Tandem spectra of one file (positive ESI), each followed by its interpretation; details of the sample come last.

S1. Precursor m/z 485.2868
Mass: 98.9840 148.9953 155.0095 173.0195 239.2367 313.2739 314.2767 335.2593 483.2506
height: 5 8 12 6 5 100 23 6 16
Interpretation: Lipid LPG 16:0 (C22H45O9P, [M+H]+), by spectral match. The spectrum gives chain length, not branching or attachment site. Compound class: lysophosphatidylglycerol. RT = 7.1 min.
Assigned peaks: 155.0095 = C3H8O5P+; 239.2367 = C16H31O+; 313.2739 = C19H37O3+ (loss of C3H9O6P)

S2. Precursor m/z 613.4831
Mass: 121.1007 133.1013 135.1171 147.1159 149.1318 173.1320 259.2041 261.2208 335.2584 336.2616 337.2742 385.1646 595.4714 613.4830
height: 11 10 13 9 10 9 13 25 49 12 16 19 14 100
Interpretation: Ion C39H65O5+, likely [M+H]+ of C39H64O5; structure open. Class: Glycerolipids. RT = 9.6 min.
Assigned peaks: 121.1007 = C9H13+; 133.1013 = C10H13+; 135.1171 = C10H15+; 147.1159 = C11H15+; 149.1318 = C11H17+; 173.1320 = C13H17+; 261.2208 = C18H29O+; 335.2584 = C21H35O3+; 337.2742 = C21H37O3+; 595.4714 = C39H63O4+ (loss of H2O); 613.4830 = C39H65O5+ (precursor)

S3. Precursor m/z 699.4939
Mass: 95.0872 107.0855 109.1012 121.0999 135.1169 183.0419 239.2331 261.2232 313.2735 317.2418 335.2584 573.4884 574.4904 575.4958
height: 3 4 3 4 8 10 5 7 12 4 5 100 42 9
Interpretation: Ion C39H72O8P+, likely [M+H]+ of C39H71O8P; structure open. Class: Glycerophospholipids. RT = 9.4 min.
Possible structures for C39H71O8P [M+H]+ (probability): CCC=CCC=CCC=CCCCCCCCC(=O)OC(COC(=O)CCCCCCCCCCCCCCC)COP(=O)(O)OCC (0.30); CCC=CCC=CCC=CCCCCCCCC(=O)OCC(COP(=O)(O)OCC)OC(=O)CCCCCCCCCCCCCCC (in silico) (0.04); none of these (0.66)
Assigned peaks: 135.1169 = C10H15+; 183.0419 = C5H12O5P+; 313.2735 = C19H37O3+; 335.2584 = C21H35O3+; 573.4884 = C37H65O4+ (loss of C2H7O4P)

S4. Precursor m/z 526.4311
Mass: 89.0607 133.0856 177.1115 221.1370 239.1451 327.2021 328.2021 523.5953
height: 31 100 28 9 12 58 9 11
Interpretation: Ion C27H60NO8+, likely [M+NH4]+ of C27H56O8; structure open. Class: Organooxygen compounds. RT = 8.1 min.
Possible structures for C27H56O8 [M+NH4]+ (probability): CCCCCCCCCCCCCOCCOCCOCCOCCOCCOCCOCCO (0.19); CCCCCCCCCCCC(C)OCCOCCOCCOCCOCCOCCOCCO (in silico) (0.10); none of these (0.71)
Assigned peaks: 327.2021 = C14H31O8+ (loss of C13H29N)

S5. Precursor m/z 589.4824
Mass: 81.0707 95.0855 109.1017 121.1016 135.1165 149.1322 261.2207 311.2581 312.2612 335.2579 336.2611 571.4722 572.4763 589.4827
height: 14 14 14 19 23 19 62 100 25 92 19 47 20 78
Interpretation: Ion formula C37H65O5+; adduct and structure open. Class: Glycerolipids. RT = 9.8 min.
Assigned peaks: 81.0707 = C6H9+; 95.0855 = C7H11+; 109.1017 = C8H13+; 121.1016 = C9H13+; 135.1165 = C10H15+; 149.1322 = C11H17+; 261.2207 = C18H29O+; 311.2581 = C19H35O3+; 335.2579 = C21H35O3+; 571.4722 = C37H63O4+ (loss of H2O); 589.4827 = C37H65O5+ (precursor)

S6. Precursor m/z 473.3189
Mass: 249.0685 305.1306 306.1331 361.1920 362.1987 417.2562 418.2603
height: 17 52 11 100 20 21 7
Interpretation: Ion C29H46O3P+, likely [M+H]+ of C29H45O3P; structure open. Class: Benzene and substituted derivatives. RT = 9.8 min.
Possible structures for C29H45O3P [M+H]+ (probability): CC(C)(C)c1ccc(OP(C)(=O)Oc2ccc(C(C)(C)C)cc2C(C)(C)C)c(C(C)(C)C)c1 (0.25); bis(2,4-ditert-butylphenyl) methyl phosphite, COP(Oc1ccc(C(C)(C)C)cc1C(C)(C)C)Oc1ccc(C(C)(C)C)cc1C(C)(C)C (0.14); Cc1cc(C(C)(C)C)c(OP(O)Oc2ccc(C(C)(C)C)cc2C(C)(C)C)c(C(C)(C)C)c1 (0.11); none of these (0.50)
Assigned peaks: 305.1306 = C17H22O3P+ (loss of C12H24); 361.1920 = C21H30O3P+ (loss of C8H16); 417.2562 = C25H38O3P+ (loss of C4H8)

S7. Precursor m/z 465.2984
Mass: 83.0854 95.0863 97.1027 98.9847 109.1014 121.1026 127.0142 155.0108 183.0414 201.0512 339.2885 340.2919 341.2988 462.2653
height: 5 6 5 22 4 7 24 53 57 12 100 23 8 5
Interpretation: Ion C23H46O7P+, likely [M+H]+ of C23H45O7P; structure open. Class: Glycerophospholipids. RT = 8.0 min.
Possible structures for C23H45O7P [M+H]+ (probability): CCCCCCCCC=CCCCCCCCC(=O)OCC(O)COP(=O)(O)OCC (0.48); CCCCCCCCC=CCCCCCCCC(=O)OCC(O)COP(=O)(OC)OC (0.19); none of these (0.33)
Assigned peaks: 83.0854 = C6H11+; 95.0863 = C7H11+; 98.9847 = H4O4P+; 109.1014 = C8H13+; 155.0108 = C3H8O5P+; 183.0414 = C5H12O5P+; 339.2885 = C21H39O3+ (loss of C2H7O4P)

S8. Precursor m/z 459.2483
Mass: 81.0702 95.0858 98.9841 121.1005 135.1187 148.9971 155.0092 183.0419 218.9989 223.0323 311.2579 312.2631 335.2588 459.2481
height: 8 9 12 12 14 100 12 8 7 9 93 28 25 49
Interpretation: Ion C21H41NaO7P+, likely [M+Na]+ of C21H41O7P; structure open. Class: Glycerophospholipids. RT = 7.2 min.
Possible structures for C21H41O7P [M+Na]+ (probability): CCCCCCC=CCCCCCCCC(=O)OCC(O)COP(=O)(O)OCC (in silico) (0.13); CCCCCCC=CCCCCCCCC(=O)OCC(O)COP(=O)(OC)OC (in silico) (0.06); none of these (0.81)
Assigned peaks: 81.0702 = C6H9+; 95.0858 = C7H11+; 121.1005 = C9H13+; 148.9971 = C2H7NaO4P+; 311.2579 = C19H35O3+ (loss of C2H6NaO4P); 459.2481 = C21H41NaO7P+ (precursor)

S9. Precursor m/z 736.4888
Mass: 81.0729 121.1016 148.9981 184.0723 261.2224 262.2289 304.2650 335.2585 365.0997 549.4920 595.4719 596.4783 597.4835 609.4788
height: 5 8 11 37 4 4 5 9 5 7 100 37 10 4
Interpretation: Ion formula C41H71NO8P+; adduct and structure open. Class: Glycerophospholipids. RT = 9.7 min.
Assigned peaks: 121.1016 = C9H13+; 184.0723 = C5H15NO4P+; 335.2585 = C21H35O3+; 595.4719 = C39H63O4+ (loss of C2H8NO4P); 596.4783 = C35H67NO4P+ (loss of C6H4O4)

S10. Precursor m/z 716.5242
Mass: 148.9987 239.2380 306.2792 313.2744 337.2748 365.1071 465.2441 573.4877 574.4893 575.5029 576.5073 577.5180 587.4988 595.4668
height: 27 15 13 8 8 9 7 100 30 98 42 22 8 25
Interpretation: [M+H]+ of PE 34:2, C39H74NO8P (rule-based lipid annotation). RT = 9.5 min.
Assigned peaks: 306.2792 = C20H36NO+; 313.2744 = C19H37O3+; 337.2748 = C21H37O3+; 573.4877 = C37H65O4+ (loss of C2H10NO4P); 575.5029 = C37H67O4+ (loss of C2H8NO4P); 577.5180 = C37H69O4+ (loss of C2H6NO4P)

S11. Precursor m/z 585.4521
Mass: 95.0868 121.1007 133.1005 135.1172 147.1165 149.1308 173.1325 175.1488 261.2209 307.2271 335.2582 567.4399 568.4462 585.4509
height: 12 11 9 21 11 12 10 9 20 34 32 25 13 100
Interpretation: Ion formula probably C37H61O5+. RT = 9.8 min.
Assigned peaks: 121.1007 = C9H13+; 133.1005 = C10H13+; 135.1172 = C10H15+; 147.1165 = C11H15+; 173.1325 = C13H17+; 175.1488 = C13H19+; 261.2209 = C18H29O+; 307.2271 = C19H31O3+; 335.2582 = C21H35O3+; 567.4399 = C37H59O4+ (loss of H2O); 568.4462 = C37H60O4+•; 585.4509 = C37H61O5+ (precursor)

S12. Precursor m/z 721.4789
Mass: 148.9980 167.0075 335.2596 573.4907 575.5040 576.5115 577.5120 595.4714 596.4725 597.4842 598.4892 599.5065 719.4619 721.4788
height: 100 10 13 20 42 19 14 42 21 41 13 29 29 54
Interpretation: Ion formula C39H71NaO8P+; adduct and structure open. This ion alone may not settle the call. RT = 9.9 min.
Assigned peaks: 148.9980 = C2H7NaO4P+; 167.0075 = C2H9NaO5P+; 575.5040 = C37H67O4+ (loss of C2H4NaO4P); 576.5115 = C37H68O4+•; 597.4842 = C37H66NaO4+ (loss of C2H5O4P); 721.4788 = C39H71NaO8P+ (precursor)

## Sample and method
Source given for the study: food metagenome
Mass spectrometer: maXis
Preparation in this study: Food samples extracted and analysed by untargeted LC-MS/MS on a Bruker maXis qTOF; injection volume and dilution vary between runs.
Material: Mango_raw
Title: Qemistree Food data set with inputs
Accession: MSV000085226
